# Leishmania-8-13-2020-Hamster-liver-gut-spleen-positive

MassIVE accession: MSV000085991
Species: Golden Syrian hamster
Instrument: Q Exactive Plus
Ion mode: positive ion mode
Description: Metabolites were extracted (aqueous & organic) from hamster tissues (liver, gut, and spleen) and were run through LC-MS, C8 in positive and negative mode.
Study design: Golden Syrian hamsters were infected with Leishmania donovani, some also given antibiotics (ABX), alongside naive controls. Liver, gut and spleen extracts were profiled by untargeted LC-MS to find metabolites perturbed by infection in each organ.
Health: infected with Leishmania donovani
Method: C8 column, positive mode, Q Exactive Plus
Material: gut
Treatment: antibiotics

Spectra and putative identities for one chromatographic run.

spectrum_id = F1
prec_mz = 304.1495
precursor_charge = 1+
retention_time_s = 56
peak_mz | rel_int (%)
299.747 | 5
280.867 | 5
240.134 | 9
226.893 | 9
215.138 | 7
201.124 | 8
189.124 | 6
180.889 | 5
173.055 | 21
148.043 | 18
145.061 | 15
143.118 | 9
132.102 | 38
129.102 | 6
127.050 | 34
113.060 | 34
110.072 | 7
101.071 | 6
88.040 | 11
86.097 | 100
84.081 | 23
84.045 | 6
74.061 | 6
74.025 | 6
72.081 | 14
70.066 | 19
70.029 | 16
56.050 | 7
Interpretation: C12H22N3O6+; most likely C12H21N3O6 as [M+H]+. No structure assigned.
Assigned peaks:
m/z 56.050 C3H6N+
m/z 70.029 C3H4NO+
m/z 70.066 C4H8N+
m/z 72.081 C4H10N+
m/z 74.025 C2H4NO2+
m/z 74.061 C3H8NO+
m/z 84.045 C4H6NO+
m/z 84.081 C5H10N+
m/z 86.097 C5H12N+
m/z 88.040 C3H6NO2+
m/z 101.071 C4H9N2O+
m/z 110.072 C5H8N3+ (loss of C7H14O6)
m/z 113.060 C6H9O2+ (loss of C6H13N3O4)
m/z 127.050 C5H7N2O2+ (loss of C7H15NO4)
m/z 129.102 C6H13N2O+ (loss of C6H9NO5)
m/z 132.102 C6H14NO2+ (loss of C6H8N2O4)
m/z 143.118 C7H15N2O+ (loss of C5H7NO5)
m/z 145.061 C5H9N2O3+ (loss of C7H13NO3)
m/z 173.055 C6H9N2O4+ (loss of C6H13NO2)
m/z 189.124 C8H17N2O3+ (loss of C4H5NO3)
m/z 201.124 C9H17N2O3+ (loss of C3H5NO3)
m/z 240.134 C11H18N3O3+ (loss of CH2O2 + H2O)
Candidates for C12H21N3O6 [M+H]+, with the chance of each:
Asp-Gly-Leu, CC(C)CC(NC(=O)CNC(=O)C(N)CC(=O)O)C(=O)O 0.16
Asp-Gly-Ile, CCC(C)C(NC(=O)CNC(=O)C(N)CC(=O)O)C(=O)O 0.13
none of these 0.71

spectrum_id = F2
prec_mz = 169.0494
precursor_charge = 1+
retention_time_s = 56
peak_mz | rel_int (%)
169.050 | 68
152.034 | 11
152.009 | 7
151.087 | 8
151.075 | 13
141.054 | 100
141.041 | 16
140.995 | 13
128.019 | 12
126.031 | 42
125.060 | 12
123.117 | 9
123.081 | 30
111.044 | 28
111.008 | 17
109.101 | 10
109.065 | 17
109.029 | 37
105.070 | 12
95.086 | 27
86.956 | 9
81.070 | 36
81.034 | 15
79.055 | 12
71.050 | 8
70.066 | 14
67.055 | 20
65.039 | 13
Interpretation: The ion is best explained as C8H9O4+.
Assigned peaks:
m/z 65.039 C5H5+ (loss of C3H4O4)
m/z 67.055 C5H7+ (loss of C3H2O4)
m/z 71.050 C4H7O+ (loss of C4H2O3)
m/z 79.055 C6H7+ (loss of C2H2O4)
m/z 81.034 C5H5O+ (loss of C3H4O3)
m/z 81.070 C6H9+ (loss of C2O4)
m/z 109.029 C6H5O2+ (loss of C2H4O2)
m/z 111.008 C5H3O3+ (loss of C3H6O)
m/z 111.044 C6H7O2+ (loss of C2H2O2)
m/z 125.060 C7H9O2+ (loss of CO2)
m/z 126.031 C6H6O3+•
m/z 141.054 C7H9O3+ (loss of CO)
m/z 169.050 precursor

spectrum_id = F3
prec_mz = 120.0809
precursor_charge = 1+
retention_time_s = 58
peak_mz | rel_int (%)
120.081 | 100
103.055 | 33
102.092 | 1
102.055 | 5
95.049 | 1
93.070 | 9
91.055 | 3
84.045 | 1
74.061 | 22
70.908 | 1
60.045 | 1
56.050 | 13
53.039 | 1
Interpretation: Composition C8H10N+; not identified further. May be an in-source fragment.
Assigned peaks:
m/z 56.050 C3H6N+ (loss of C5H4)
m/z 91.055 C7H7+ (loss of CH3N)
m/z 93.070 C7H9+ (loss of HCN)
m/z 103.055 C8H7+ (loss of NH3)
m/z 120.081 precursor

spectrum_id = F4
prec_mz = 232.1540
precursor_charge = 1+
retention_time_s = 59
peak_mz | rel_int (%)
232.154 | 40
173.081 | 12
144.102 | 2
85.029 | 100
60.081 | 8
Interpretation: Fragments are those of a acylcarnitine. Mass fits CAR 4:0, C11H21NO4, as [M+H]+. Branching and the place of the chain on the backbone are not determined.
Assigned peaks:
m/z 60.081 C3H10N+ (loss of C8H12O4)
m/z 85.029 C4H5O2+ (loss of C7H17NO2)
m/z 173.081 C8H13O4+ (loss of C3H9N)
m/z 232.154 precursor

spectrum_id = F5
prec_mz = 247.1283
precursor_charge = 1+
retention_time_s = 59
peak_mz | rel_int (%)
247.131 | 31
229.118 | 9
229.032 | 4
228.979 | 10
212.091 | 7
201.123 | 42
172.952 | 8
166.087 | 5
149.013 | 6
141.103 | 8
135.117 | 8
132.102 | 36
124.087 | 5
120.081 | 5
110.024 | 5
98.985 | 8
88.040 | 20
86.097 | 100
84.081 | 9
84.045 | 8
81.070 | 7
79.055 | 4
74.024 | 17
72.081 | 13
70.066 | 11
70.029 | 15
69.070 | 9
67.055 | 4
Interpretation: C10H19N2O5+; most likely C10H18N2O5 as [M+H]+. No structure assigned. Class: Carboxylic acids and derivatives.
Assigned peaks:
m/z 67.055 C5H7+ (loss of C5H12N2O5)
m/z 69.070 C5H9+ (loss of C5H10N2O5)
m/z 70.029 C3H4NO+ (loss of C7H15NO4)
m/z 70.066 C4H8N+ (loss of C6H11NO5)
m/z 72.081 C4H10N+ (loss of C6H9NO5)
m/z 74.024 C2H4NO2+ (loss of C8H15NO3)
m/z 79.055 C6H7+ (loss of C4H12N2O5)
m/z 81.070 C6H9+ (loss of C4H10N2O5)
m/z 84.045 C4H6NO+ (loss of C6H13NO4)
m/z 84.081 C5H10N+ (loss of C5H9NO5)
m/z 86.097 C5H12N+ (loss of C5H7NO5)
m/z 88.040 C3H6NO2+ (loss of C7H13NO3)
m/z 110.024 C5H4NO2+ (loss of C5H15NO3)
m/z 120.081 C8H10N+ (loss of C2H9NO5)
m/z 132.102 C6H14NO2+ (loss of C4H5NO3)
m/z 141.103 C7H13N2O+ (loss of C3H6O4)
m/z 166.087 C9H12NO2+ (loss of CH7NO3)
m/z 201.123 C9H17N2O3+ (loss of CH2O2)
m/z 212.091 C10H14NO4+ (loss of H2O + NH3)
m/z 229.118 C10H17N2O4+ (loss of H2O)
m/z 247.131 precursor
Candidates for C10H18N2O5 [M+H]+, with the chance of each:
Asp-Ile, CCC(C)C(NC(=O)C(N)CC(=O)O)C(=O)O 0.24
aspartylleucine, CC(C)CC(NC(=O)C(N)CC(=O)O)C(=O)O 0.12
none of these 0.64

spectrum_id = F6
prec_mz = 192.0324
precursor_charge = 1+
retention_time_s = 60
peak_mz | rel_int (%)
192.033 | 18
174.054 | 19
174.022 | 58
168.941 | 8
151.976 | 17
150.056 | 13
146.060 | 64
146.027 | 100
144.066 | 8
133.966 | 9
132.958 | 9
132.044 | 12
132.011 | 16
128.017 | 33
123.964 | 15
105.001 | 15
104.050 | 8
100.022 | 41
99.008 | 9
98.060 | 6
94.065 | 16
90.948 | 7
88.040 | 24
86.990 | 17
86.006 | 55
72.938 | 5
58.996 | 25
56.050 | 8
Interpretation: C6H10NO4S+; most likely C6H9NO4S as [M+H]+. No structure assigned. Class: Carboxylic acids and derivatives.
Assigned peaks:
m/z 56.050 C3H6N+ (loss of C3H4O4S)
m/z 58.996 C2H3S+ (loss of C4H7NO4)
m/z 86.006 C3H4NS+ (loss of C3H6O4)
m/z 86.990 C3H3OS+ (loss of C3H7NO3)
m/z 88.040 C3H6NO2+ (loss of C3H4O2S)
m/z 94.065 C6H8N+ (loss of H2O4S)
m/z 98.060 C5H8NO+ (loss of CH2O3S)
m/z 99.008 C4H3O3+ (loss of C2H7NOS)
m/z 100.022 C4H6NS+ (loss of C2H4O4)
m/z 105.001 C3H5O2S+ (loss of C3H5NO2)
m/z 128.017 C5H6NOS+ (loss of CH2O2 + H2O)
m/z 132.011 C4H6NO2S+ (loss of C2H4O2)
m/z 144.066 C6H10NO3+ (loss of OS)
m/z 146.027 C5H8NO2S+ (loss of CH2O2)
m/z 174.022 C6H8NO3S+ (loss of H2O)
m/z 192.033 precursor
Candidates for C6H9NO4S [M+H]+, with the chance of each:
2-(carboxymethyl)-1,3-thiazolidine-4-carboxylic acid, O=C(O)CC1NC(C(=O)O)CS1 0.19
2-methyl-1,3-thiazolidine-2,4-dicarboxylic acid, CC1(C(=O)O)NC(C(=O)O)CS1 0.03
none of these 0.78

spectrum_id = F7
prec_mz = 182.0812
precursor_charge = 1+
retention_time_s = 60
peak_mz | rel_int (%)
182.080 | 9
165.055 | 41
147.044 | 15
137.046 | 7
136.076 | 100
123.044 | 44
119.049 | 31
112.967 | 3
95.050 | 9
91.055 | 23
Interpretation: Composition C9H12NO3+; not identified further. Class: Carboxylic acids and derivatives.
Assigned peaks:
m/z 91.055 C7H7+ (loss of C2H5NO3)
m/z 95.050 C6H7O+ (loss of C3H5NO2)
m/z 119.049 C8H7O+ (loss of CH5NO2)
m/z 123.044 C7H7O2+ (loss of C2H5NO)
m/z 136.076 C8H10NO+ (loss of CH2O2)
m/z 147.044 C9H7O2+ (loss of H2O + NH3)
m/z 165.055 C9H9O3+ (loss of NH3)
m/z 182.080 precursor

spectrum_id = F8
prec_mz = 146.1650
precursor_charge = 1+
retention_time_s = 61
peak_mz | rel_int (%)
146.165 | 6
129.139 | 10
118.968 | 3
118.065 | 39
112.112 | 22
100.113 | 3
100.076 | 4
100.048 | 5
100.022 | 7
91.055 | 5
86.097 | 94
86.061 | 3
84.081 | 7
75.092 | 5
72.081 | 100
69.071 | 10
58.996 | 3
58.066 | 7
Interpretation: Best structure, with high confidence: spermidine, NCCCCNCCCN (C7H19N3, [M+H]+). Class: Organonitrogen compounds.
Assigned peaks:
m/z 58.066 C3H8N+ (loss of C4H12N2)
m/z 69.071 C5H9+ (loss of C2H11N3)
m/z 72.081 C4H10N+ from *CCCCN
m/z 75.092 C3H11N2+ (loss of C4H9N)
m/z 86.097 C5H12N+ (loss of C2H8N2)
m/z 129.139 C7H17N2+ (loss of NH3)
m/z 146.165 precursor
Candidates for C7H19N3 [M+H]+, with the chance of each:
spermidine, NCCCCNCCCN 0.97
none of these 0.03

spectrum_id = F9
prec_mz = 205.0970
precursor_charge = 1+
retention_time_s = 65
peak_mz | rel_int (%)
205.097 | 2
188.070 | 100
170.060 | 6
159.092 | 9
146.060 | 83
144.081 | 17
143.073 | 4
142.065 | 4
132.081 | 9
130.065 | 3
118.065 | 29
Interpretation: Putatively Tryptophan (C11H12N2O2, [M+H]+): NC(Cc1c[nH]c2ccccc12)C(=O)O Ambiguous: O=C(O)CNCc1c[nH]c2ccccc12 fits too. (Organoheterocyclic compounds > Indoles and derivatives).
Assigned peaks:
m/z 118.065 C8H8N+ (loss of C3H5NO2)
m/z 130.065 C9H8N+ (loss of C2H5NO2)
m/z 132.081 C9H10N+ (loss of C2H3NO2)
m/z 142.065 C10H8N+ (loss of CH5NO2)
m/z 144.081 C10H10N+ (loss of CH3NO2)
m/z 146.060 C9H8NO+ (loss of C2H5NO)
m/z 159.092 C10H11N2+ (loss of CH2O2)
m/z 170.060 C11H8NO+ (loss of H2O + NH3)
m/z 188.070 C11H10NO2+ (loss of NH3)
m/z 205.097 precursor

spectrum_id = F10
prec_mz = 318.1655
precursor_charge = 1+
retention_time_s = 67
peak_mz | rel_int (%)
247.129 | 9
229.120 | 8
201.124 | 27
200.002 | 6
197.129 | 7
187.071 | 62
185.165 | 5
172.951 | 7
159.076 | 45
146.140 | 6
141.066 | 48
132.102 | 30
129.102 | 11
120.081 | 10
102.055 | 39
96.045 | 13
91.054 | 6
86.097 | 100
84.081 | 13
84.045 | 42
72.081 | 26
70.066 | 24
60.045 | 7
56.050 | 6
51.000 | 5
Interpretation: C13H24N3O6+; most likely C13H23N3O6 as [M+H]+. No structure assigned.
Assigned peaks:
m/z 56.050 C3H6N+
m/z 60.045 C2H6NO+
m/z 70.066 C4H8N+
m/z 72.081 C4H10N+
m/z 84.045 C4H6NO+
m/z 84.081 C5H10N+
m/z 86.097 C5H12N+
m/z 91.054 C7H7+
m/z 96.045 C5H6NO+
m/z 102.055 C4H8NO2+
m/z 120.081 C8H10N+ (loss of C5H14N2O6)
m/z 129.102 C6H13N2O+ (loss of C7H11NO5)
m/z 132.102 C6H14NO2+ (loss of C7H10N2O4)
m/z 141.066 C6H9N2O2+ (loss of C7H15NO4)
m/z 159.076 C6H11N2O3+ (loss of C7H13NO3)
m/z 185.165 C10H21N2O+ (loss of C3H3NO5)
m/z 187.071 C7H11N2O4+ (loss of C6H13NO2)
m/z 197.129 C10H17N2O2+ (loss of C3H7NO4)
m/z 201.124 C9H17N2O3+ (loss of C4H7NO3)
m/z 229.120 C10H17N2O4+ (loss of C3H7NO2)
m/z 247.129 C10H19N2O5+ (loss of C3H5NO)
Candidates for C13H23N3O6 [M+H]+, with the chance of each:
Glu-Gly-Ile, CCC(C)C(NC(=O)CNC(=O)C(N)CCC(=O)O)C(=O)O 0.09
Glu-Gly-Leu, CC(C)CC(NC(=O)CNC(=O)C(N)CCC(=O)O)C(=O)O 0.04
Gly-Glu-Ile, CCC(C)C(NC(=O)C(CCC(=O)O)NC(=O)CN)C(=O)O 0.04
Gly-Glu-Leu, CC(C)CC(NC(=O)C(CCC(=O)O)NC(=O)CN)C(=O)O 0.03
none of these 0.80

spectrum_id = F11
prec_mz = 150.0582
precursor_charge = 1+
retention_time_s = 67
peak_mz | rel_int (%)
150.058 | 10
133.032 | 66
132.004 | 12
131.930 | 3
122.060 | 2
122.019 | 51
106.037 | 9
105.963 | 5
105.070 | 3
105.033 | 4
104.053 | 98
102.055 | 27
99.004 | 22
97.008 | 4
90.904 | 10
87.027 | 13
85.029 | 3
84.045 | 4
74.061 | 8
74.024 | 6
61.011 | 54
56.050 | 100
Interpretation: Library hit: Methionine; C5H11NO2S; [M+H]+; CSCCC(N)C(=O)O. No standard was run, so an isomer is possible. Class: Organic acids and derivatives > Carboxylic acids and derivatives.
Assigned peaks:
m/z 56.050 C3H6N+ (loss of C2H6O2S)
m/z 61.011 C2H5S+ (loss of C3H7NO2)
m/z 74.024 C2H4NO2+ (loss of C3H8S)
m/z 74.061 C3H8NO+ (loss of C2H4OS)
m/z 84.045 C4H6NO+ (loss of CH6OS)
m/z 85.029 C4H5O2+ (loss of CH7NS)
m/z 87.027 C4H7S+ (loss of CH5NO2)
m/z 102.055 C4H8NO2+ (loss of CH4S)
m/z 104.053 C4H10NS+ (loss of CH2O2)
m/z 133.032 C5H9O2S+ (loss of NH3)
m/z 150.058 precursor

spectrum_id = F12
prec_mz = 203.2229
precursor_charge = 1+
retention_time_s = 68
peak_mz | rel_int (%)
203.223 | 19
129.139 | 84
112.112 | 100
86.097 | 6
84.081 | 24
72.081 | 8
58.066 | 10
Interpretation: Level 2: Spermine | C10H26N4 | [M+H]+ | NCCCNCCCCNCCCN. (Organic nitrogen compounds / Organonitrogen compounds).
Assigned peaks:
m/z 58.066 C3H8N+ (loss of C7H19N3)
m/z 72.081 C4H10N+ (loss of C6H17N3)
m/z 84.081 C5H10N+ (loss of C5H17N3)
m/z 129.139 C7H17N2+ from *CCCCNCCCN
m/z 203.223 precursor

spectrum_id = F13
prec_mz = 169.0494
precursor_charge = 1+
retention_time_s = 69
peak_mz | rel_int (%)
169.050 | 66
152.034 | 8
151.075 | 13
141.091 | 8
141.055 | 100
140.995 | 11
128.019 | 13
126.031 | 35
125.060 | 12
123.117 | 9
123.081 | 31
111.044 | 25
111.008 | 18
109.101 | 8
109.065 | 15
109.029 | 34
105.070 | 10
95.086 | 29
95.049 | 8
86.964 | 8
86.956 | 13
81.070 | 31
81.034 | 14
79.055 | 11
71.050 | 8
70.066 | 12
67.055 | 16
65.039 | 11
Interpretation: Level 4: C8H9O4+.
Assigned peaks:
m/z 65.039 C5H5+ (loss of C3H4O4)
m/z 67.055 C5H7+ (loss of C3H2O4)
m/z 71.050 C4H7O+ (loss of C4H2O3)
m/z 79.055 C6H7+ (loss of C2H2O4)
m/z 81.034 C5H5O+ (loss of C3H4O3)
m/z 81.070 C6H9+ (loss of C2O4)
m/z 95.049 C6H7O+ (loss of C2H2O3)
m/z 109.029 C6H5O2+ (loss of C2H4O2)
m/z 111.008 C5H3O3+ (loss of C3H6O)
m/z 111.044 C6H7O2+ (loss of C2H2O2)
m/z 125.060 C7H9O2+ (loss of CO2)
m/z 126.031 C6H6O3+•
m/z 141.055 C7H9O3+ (loss of CO)
m/z 169.050 precursor

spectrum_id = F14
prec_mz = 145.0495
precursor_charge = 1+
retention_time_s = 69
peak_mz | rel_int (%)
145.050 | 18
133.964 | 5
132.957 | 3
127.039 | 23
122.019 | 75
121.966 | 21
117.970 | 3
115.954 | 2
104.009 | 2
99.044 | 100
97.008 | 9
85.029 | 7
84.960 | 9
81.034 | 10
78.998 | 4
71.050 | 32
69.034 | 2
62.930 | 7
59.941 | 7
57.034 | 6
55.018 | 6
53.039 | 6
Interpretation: Composition C6H9O4+; not identified further.
Assigned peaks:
m/z 53.039 C4H5+ (loss of C2H4O4)
m/z 55.018 C3H3O+ (loss of C3H6O3)
m/z 57.034 C3H5O+ (loss of C3H4O3)
m/z 71.050 C4H7O+ (loss of C2H2O3)
m/z 81.034 C5H5O+ (loss of CH2O2 + H2O)
m/z 85.029 C4H5O2+ (loss of C2H4O2)
m/z 99.044 C5H7O2+ (loss of CH2O2)
m/z 127.039 C6H7O3+ (loss of H2O)
m/z 145.050 precursor

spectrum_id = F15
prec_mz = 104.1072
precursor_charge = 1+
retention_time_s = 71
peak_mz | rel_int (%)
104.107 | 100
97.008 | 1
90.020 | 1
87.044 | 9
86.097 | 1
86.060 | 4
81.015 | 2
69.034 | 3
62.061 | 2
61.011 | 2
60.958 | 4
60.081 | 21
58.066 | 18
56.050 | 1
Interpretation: Composition C5H14NO+; not identified further. Class: Organonitrogen compounds.
Assigned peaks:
m/z 56.050 C3H6N+ (loss of C2H8O)
m/z 58.066 C3H8N+ (loss of C2H6O)
m/z 60.081 C3H10N+ (loss of C2H4O)
m/z 62.061 C2H8NO+ (loss of C3H6)
m/z 86.097 C5H12N+ (loss of H2O)
m/z 104.107 precursor

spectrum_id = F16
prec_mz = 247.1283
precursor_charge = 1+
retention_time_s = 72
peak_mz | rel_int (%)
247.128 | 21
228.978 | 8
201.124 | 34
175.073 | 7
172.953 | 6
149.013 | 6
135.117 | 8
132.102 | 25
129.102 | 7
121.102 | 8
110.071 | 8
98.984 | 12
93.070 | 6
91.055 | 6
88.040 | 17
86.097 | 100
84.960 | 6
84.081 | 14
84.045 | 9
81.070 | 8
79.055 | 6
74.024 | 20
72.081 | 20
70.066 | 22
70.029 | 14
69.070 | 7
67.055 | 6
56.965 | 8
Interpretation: C10H19N2O5+; most likely C10H18N2O5 as [M+H]+. No structure assigned.
Assigned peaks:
m/z 67.055 C5H7+ (loss of C5H12N2O5)
m/z 69.070 C5H9+ (loss of C5H10N2O5)
m/z 70.029 C3H4NO+ (loss of C7H15NO4)
m/z 70.066 C4H8N+ (loss of C6H11NO5)
m/z 72.081 C4H10N+ (loss of C6H9NO5)
m/z 74.024 C2H4NO2+ (loss of C8H15NO3)
m/z 79.055 C6H7+ (loss of C4H12N2O5)
m/z 81.070 C6H9+ (loss of C4H10N2O5)
m/z 84.045 C4H6NO+ (loss of C6H13NO4)
m/z 84.081 C5H10N+ (loss of C5H9NO5)
m/z 86.097 C5H12N+ (loss of C5H7NO5)
m/z 88.040 C3H6NO2+ (loss of C7H13NO3)
m/z 91.055 C7H7+ (loss of C3H12N2O5)
m/z 93.070 C7H9+ (loss of C3H10N2O5)
m/z 121.102 C9H13+ (loss of CH6N2O5)
m/z 129.102 C6H13N2O+ (loss of C4H6O4)
m/z 132.102 C6H14NO2+ (loss of C4H5NO3)
m/z 201.124 C9H17N2O3+ (loss of CH2O2)
m/z 247.128 precursor
Candidates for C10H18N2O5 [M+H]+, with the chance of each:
beta-Aspartylleucine, CC(C)CC(NC(=O)CC(N)C(=O)O)C(=O)O 0.08
beta-Asp-Ile, CCC(C)C(NC(=O)CC(N)C(=O)O)C(=O)O 0.05
CC(C)CC(N)C(=O)OC(=O)CC(N)C(=O)O 0.04
Asp-Ile, CCC(C)C(NC(=O)C(N)CC(=O)O)C(=O)O 0.04
Leu-Asp, CC(C)CC(N)C(=O)NC(CC(=O)O)C(=O)O 0.04
none of these 0.75

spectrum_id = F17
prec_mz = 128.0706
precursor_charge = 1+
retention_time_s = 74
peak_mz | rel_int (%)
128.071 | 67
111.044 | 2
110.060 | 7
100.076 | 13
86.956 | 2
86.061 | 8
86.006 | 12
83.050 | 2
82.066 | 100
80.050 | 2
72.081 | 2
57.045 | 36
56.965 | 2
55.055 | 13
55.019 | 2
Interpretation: Composition C6H10NO2+; not identified further.
Assigned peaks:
m/z 55.055 C4H7+ (loss of C2H3NO2)
m/z 82.066 C5H8N+ (loss of CH2O2)
m/z 86.061 C4H8NO+ (loss of C2H2O)
m/z 100.076 C5H10NO+ (loss of CO)
m/z 110.060 C6H8NO+ (loss of H2O)
m/z 128.071 precursor

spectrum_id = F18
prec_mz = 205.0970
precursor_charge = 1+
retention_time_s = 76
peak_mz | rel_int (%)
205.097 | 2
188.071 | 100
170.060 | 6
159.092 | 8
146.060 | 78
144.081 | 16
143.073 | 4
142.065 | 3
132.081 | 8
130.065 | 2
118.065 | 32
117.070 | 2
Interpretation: [M+H]+, C11H12N2O2, NC(Cc1c[nH]c2ccccc12)C(=O)O, Tryptophan [level 2] Alternative with the same formula: O=C(O)CNCc1c[nH]c2ccccc12. Belongs to Organoheterocyclic compounds / Indoles and derivatives.
Assigned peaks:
m/z 117.070 C9H9+ (loss of C2H4N2O2)
m/z 118.065 C8H8N+ (loss of C3H5NO2)
m/z 130.065 C9H8N+ (loss of C2H5NO2)
m/z 132.081 C9H10N+ (loss of C2H3NO2)
m/z 142.065 C10H8N+ (loss of CH5NO2)
m/z 144.081 C10H10N+ (loss of CH3NO2)
m/z 146.060 C9H8NO+ (loss of C2H5NO)
m/z 159.092 C10H11N2+ (loss of CH2O2)
m/z 170.060 C11H8NO+ (loss of H2O + NH3)
m/z 188.071 C11H10NO2+ (loss of NH3)
m/z 205.097 precursor

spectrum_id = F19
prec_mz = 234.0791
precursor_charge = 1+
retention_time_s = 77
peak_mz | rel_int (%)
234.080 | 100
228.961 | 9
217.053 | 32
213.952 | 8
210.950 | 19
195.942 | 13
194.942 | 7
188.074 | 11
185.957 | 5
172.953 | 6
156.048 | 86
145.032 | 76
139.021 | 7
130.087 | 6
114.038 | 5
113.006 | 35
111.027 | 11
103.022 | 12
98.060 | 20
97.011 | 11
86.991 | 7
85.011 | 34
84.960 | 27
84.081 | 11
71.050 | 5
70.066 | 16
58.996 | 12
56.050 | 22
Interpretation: Composition C9H16NO4S+; not identified further. Class: Carboxylic acids and derivatives.
Assigned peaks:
m/z 56.050 C3H6N+ (loss of C6H10O4S)
m/z 58.996 C2H3S+ (loss of C7H13NO4)
m/z 70.066 C4H8N+ (loss of C5H8O4S)
m/z 71.050 C4H7O+ (loss of C5H9NO3S)
m/z 84.081 C5H10N+ (loss of C4H6O4S)
m/z 85.011 C4H5S+ (loss of C5H11NO4)
m/z 86.991 C3H3OS+ (loss of C6H13NO3)
m/z 97.011 C5H5S+ (loss of C4H11NO4)
m/z 98.060 C5H8NO+ (loss of C4H8O3S)
m/z 103.022 C4H7OS+ (loss of C5H9NO3)
m/z 111.027 C6H7S+ (loss of C3H9NO4)
m/z 113.006 C5H5OS+ (loss of C4H11NO3)
m/z 114.038 C5H8NS+ (loss of C4H8O4)
m/z 130.087 C6H12NO2+ (loss of C3H4O2S)
m/z 139.021 C7H7OS+ (loss of C2H9NO3)
m/z 145.032 C6H9O2S+ (loss of C3H7NO2)
m/z 156.048 C7H10NOS+ (loss of C2H6O3)
m/z 188.074 C8H14NO2S+ (loss of CH2O2)
m/z 217.053 C9H13O4S+ (loss of NH3)
m/z 234.080 precursor

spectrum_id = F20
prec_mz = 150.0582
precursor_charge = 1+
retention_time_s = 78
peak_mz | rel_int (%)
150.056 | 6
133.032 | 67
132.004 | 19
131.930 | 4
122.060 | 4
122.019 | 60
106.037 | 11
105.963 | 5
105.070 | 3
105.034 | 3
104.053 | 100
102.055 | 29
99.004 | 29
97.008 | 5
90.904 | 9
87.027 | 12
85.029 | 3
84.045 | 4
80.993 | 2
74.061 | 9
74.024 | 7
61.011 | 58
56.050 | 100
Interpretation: C5H11NO2S, [M+H]+: Methionine or an isomer (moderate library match). CSCCC(N)C(=O)O. Compound class: Organic acids and derivatives > Carboxylic acids and derivatives.
Assigned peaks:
m/z 56.050 C3H6N+ (loss of C2H6O2S)
m/z 61.011 C2H5S+ (loss of C3H7NO2)
m/z 74.024 C2H4NO2+ (loss of C3H8S)
m/z 74.061 C3H8NO+ (loss of C2H4OS)
m/z 84.045 C4H6NO+ (loss of CH6OS)
m/z 85.029 C4H5O2+ (loss of CH7NS)
m/z 87.027 C4H7S+ (loss of CH5NO2)
m/z 102.055 C4H8NO2+ (loss of CH4S)
m/z 104.053 C4H10NS+ (loss of CH2O2)
m/z 133.032 C5H9O2S+ (loss of NH3)

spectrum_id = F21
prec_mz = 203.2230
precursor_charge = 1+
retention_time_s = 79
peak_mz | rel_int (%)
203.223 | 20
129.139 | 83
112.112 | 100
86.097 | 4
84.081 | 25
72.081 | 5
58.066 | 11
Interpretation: Spermine, C10H26N4, [M+H]+, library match (level 2). SMILES NCCCNCCCCNCCCN. (Organic nitrogen compounds > Organonitrogen compounds).
Assigned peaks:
m/z 58.066 C3H8N+ (loss of C7H19N3)
m/z 72.081 C4H10N+ (loss of C6H17N3)
m/z 84.081 C5H10N+ (loss of C5H17N3)
m/z 129.139 C7H17N2+ from *CCCCNCCCN
m/z 203.223 precursor

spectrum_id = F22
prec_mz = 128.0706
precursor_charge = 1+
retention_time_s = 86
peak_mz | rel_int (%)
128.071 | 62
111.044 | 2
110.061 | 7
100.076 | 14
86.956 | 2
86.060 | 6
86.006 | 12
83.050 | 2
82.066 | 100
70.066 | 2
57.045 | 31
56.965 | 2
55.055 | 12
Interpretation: Composition C6H10NO2+; not identified further.
Assigned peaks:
m/z 55.055 C4H7+ (loss of C2H3NO2)
m/z 82.066 C5H8N+ (loss of CH2O2)
m/z 86.060 C4H8NO+ (loss of C2H2O)
m/z 100.076 C5H10NO+ (loss of CO)
m/z 110.061 C6H8NO+ (loss of H2O)
m/z 128.071 precursor
